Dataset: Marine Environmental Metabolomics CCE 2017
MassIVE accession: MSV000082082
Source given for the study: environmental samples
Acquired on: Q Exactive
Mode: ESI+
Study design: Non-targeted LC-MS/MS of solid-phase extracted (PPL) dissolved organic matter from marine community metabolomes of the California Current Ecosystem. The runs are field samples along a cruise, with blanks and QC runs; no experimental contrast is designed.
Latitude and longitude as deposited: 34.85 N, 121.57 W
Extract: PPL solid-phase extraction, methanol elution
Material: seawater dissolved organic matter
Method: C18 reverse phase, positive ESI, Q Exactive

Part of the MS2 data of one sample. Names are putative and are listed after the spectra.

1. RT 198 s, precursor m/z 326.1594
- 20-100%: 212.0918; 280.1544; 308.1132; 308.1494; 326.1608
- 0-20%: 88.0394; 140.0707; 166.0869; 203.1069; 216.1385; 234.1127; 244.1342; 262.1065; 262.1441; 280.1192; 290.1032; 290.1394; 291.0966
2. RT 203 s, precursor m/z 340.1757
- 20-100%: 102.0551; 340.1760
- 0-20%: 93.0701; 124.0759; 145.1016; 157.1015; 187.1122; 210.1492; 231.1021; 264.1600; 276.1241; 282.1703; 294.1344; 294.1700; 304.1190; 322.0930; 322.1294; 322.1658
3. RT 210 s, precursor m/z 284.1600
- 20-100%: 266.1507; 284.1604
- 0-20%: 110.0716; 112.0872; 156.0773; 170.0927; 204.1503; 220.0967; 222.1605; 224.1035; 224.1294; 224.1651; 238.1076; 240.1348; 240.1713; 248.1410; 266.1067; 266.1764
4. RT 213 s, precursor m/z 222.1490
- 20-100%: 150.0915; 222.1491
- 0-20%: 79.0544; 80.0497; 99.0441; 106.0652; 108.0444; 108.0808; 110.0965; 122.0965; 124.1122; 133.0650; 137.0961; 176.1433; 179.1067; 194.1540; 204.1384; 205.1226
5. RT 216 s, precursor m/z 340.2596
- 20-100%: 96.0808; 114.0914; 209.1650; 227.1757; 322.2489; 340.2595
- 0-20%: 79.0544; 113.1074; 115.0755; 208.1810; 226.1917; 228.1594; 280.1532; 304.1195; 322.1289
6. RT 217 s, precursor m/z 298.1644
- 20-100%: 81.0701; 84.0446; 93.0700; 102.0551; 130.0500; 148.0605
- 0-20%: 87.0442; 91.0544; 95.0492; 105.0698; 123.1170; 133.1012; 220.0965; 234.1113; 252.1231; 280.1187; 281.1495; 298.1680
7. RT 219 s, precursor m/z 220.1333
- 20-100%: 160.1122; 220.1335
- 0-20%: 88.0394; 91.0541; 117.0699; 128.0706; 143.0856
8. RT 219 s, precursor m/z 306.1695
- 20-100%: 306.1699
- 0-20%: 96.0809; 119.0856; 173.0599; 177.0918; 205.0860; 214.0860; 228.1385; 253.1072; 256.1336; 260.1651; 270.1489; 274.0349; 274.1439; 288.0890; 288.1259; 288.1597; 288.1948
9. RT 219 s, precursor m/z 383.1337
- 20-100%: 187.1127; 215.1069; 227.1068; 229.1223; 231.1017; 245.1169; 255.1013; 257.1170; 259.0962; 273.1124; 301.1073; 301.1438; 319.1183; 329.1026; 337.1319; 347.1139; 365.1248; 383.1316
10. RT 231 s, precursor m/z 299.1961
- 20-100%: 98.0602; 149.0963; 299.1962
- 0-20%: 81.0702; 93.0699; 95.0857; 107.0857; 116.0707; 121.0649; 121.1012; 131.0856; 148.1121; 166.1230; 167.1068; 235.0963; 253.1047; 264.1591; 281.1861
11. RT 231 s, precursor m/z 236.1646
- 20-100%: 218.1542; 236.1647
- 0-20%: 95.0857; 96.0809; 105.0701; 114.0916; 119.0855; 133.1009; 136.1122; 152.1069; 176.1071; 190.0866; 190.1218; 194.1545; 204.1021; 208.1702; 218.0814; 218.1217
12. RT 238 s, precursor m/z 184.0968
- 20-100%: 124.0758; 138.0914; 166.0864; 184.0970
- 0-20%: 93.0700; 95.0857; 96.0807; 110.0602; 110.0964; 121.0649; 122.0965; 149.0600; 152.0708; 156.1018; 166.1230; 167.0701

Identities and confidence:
1 (326.1594): Ion C16H24NO6+, likely [M+H]+ of C16H23NO6; structure open.
Assigned peaks: m/z 88.0394 C3H6NO2+; m/z 140.0707 C7H10NO2+; m/z 166.0869 C9H12NO2+; m/z 203.1069 C13H15O2+; m/z 212.0918 C10H14NO4+; m/z 216.1385 C14H18NO+; m/z 234.1127 C13H16NO3+; m/z 244.1342 C15H18NO2+; m/z 262.1065 C14H16NO4+; m/z 262.1441 C15H20NO3+; m/z 280.1192 C14H18NO5+; m/z 280.1544 C15H22NO4+; m/z 290.1394 C16H20NO4+; m/z 308.1494 C16H22NO5+; m/z 326.1608 C16H24NO6+ (precursor)
2 (340.1757): Tentative composition C17H26NO6+. This ion alone may not settle the call.
Assigned peaks: m/z 93.0701 C7H9+; m/z 102.0551 C4H8NO2+; m/z 124.0759 C7H10NO+; m/z 157.1015 C12H13+; m/z 187.1122 C13H15O+; m/z 210.1492 C12H20NO2+; m/z 231.1021 C14H15O3+; m/z 264.1600 C15H22NO3+; m/z 276.1241 C15H18NO4+; m/z 282.1703 C15H24NO4+; m/z 294.1344 C15H20NO5+; m/z 294.1700 C16H24NO4+; m/z 322.1658 C17H24NO5+; m/z 340.1760 C17H26NO6+ (precursor)
3 (284.1600): Tentative composition C13H22N3O4+.
Assigned peaks: m/z 110.0716 C5H8N3+; m/z 112.0872 C5H10N3+; m/z 156.0773 C6H10N3O2+; m/z 170.0927 C7H12N3O2+; m/z 204.1503 C12H18N3+; m/z 220.0967 C12H14NO3+; m/z 222.1605 C12H20N3O+; m/z 224.1035 C10H14N3O3+; m/z 238.1076 C12H16NO4+; m/z 240.1348 C11H18N3O3+; m/z 240.1713 C12H22N3O2+; m/z 266.1507 C13H20N3O3+; m/z 284.1604 C13H22N3O4+ (precursor)
4 (222.1490): Ion formula C13H20NO2+; adduct and structure open.
Assigned peaks: m/z 79.0544 C6H7+; m/z 80.0497 C5H6N+; m/z 99.0441 C5H7O2+; m/z 106.0652 C7H8N+; m/z 108.0444 C6H6NO+; m/z 108.0808 C7H10N+; m/z 110.0965 C7H12N+; m/z 122.0965 C8H12N+; m/z 124.1122 C8H14N+; m/z 133.0650 C9H9O+; m/z 137.0961 C9H13O+; m/z 150.0915 C9H12NO+; m/z 176.1433 C12H18N+; m/z 179.1067 C11H15O2+; m/z 194.1540 C12H20NO+; m/z 204.1384 C13H18NO+; m/z 205.1226 C13H17O2+; m/z 222.1491 C13H20NO2+ (precursor)
5 (340.2596): Ion formula C18H34N3O3+; adduct and structure open. Class: Lactams.
Assigned peaks: m/z 96.0808 C6H10N+; m/z 113.1074 C6H13N2+; m/z 114.0914 C6H12NO+; m/z 209.1650 C12H21N2O+; m/z 226.1917 C12H24N3O+; m/z 227.1757 C12H23N2O2+; m/z 322.2489 C18H32N3O2+; m/z 340.2595 C18H34N3O3+ (precursor)
6 (298.1644): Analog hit: a known compound | CC(=CCNC(CCC(=O)O)C(=O)O)CCC=C(C)C(=O)O | [M+H]+ | delta -15.9949 | -O. (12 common, 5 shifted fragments) So [M+H]+ of C15H23NO5. The formula is firmer than the structure.
Assigned peaks: m/z 81.0701 C6H9+; m/z 84.0446 C4H6NO+; m/z 91.0544 C7H7+; m/z 93.0700 C7H9+; m/z 95.0492 C6H7O+; m/z 102.0551 C4H8NO2+; m/z 105.0698 C8H9+; m/z 123.1170 C9H15+; m/z 130.0500 C5H8NO3+; m/z 133.1012 C10H13+; m/z 148.0605 C5H10NO4+; m/z 298.1680 C15H24NO5+ (precursor)
7 (220.1333): Ion formula C13H18NO2+; adduct and structure open.
Possible structures for C13H17NO2 [M+H]+ (probability): methyl (2S,5R)-5-benzylpyrrolidine-2-carboxylate, COC(=O)C1CCC(Cc2ccccc2)N1 0.30; methyl 6-phenylpiperidine-2-carboxylate, COC(=O)C1CCCC(c2ccccc2)N1 0.03; other 0.67
Assigned peaks: m/z 117.0699 C9H9+; m/z 143.0856 C11H11+; m/z 160.1122 C11H14N+; m/z 220.1335 C13H18NO2+ (precursor)
8 (306.1695): Ion C17H24NO4+, likely [M+H]+ of C17H23NO4; structure open.
Assigned peaks: m/z 96.0809 C6H10N+; m/z 119.0856 C9H11+; m/z 173.0599 C11H9O2+; m/z 177.0918 C11H13O2+; m/z 205.0860 C12H13O3+; m/z 228.1385 C15H18NO+; m/z 256.1336 C16H18NO2+; m/z 260.1651 C16H22NO2+; m/z 270.1489 C17H20NO2+; m/z 274.1439 C16H20NO3+; m/z 288.1597 C17H22NO3+; m/z 306.1699 C17H24NO4+ (precursor)
9 (383.1337): Unassigned.
10 (299.1961): Ion C15H27N2O4+; neutral C15H26N2O4, RDBE 4; structure open.
Assigned peaks: m/z 81.0702 C6H9+; m/z 93.0699 C7H9+; m/z 95.0857 C7H11+; m/z 98.0602 C5H8NO+; m/z 107.0857 C8H11+; m/z 116.0707 C5H10NO2+; m/z 121.0649 C8H9O+; m/z 121.1012 C9H13+; m/z 131.0856 C10H11+; m/z 148.1121 C10H14N+; m/z 149.0963 C10H13O+; m/z 166.1230 C10H16NO+; m/z 167.1068 C10H15O2+; m/z 264.1591 C15H22NO3+; m/z 281.1861 C15H25N2O3+; m/z 299.1962 C15H27N2O4+ (precursor)
11 (236.1646): Ion formula C14H22NO2+; adduct and structure open.
Assigned peaks: m/z 96.0809 C6H10N+; m/z 105.0701 C8H9+; m/z 114.0916 C6H12NO+; m/z 119.0855 C9H11+; m/z 136.1122 C9H14N+; m/z 152.1069 C9H14NO+; m/z 176.1071 C11H14NO+; m/z 190.1218 C12H16NO+; m/z 194.1545 C12H20NO+; m/z 218.1542 C14H20NO+; m/z 236.1647 C14H22NO2+ (precursor)
12 (184.0968): Ion C9H14NO3+, likely [M+H]+ of C9H13NO3; structure open.
Possible structures for C9H13NO3 [M+H]+ (probability): CC1(C)OC(=O)C2C(=O)NCCC21 0.07; O=C(O)CC12CCCN1C(=O)CC2 (in silico) 0.04; other 0.89
Assigned peaks: m/z 110.0602 C6H8NO+; m/z 124.0758 C7H10NO+; m/z 138.0914 C8H12NO+; m/z 166.0864 C9H12NO2+; m/z 184.0970 C9H14NO3+ (precursor)
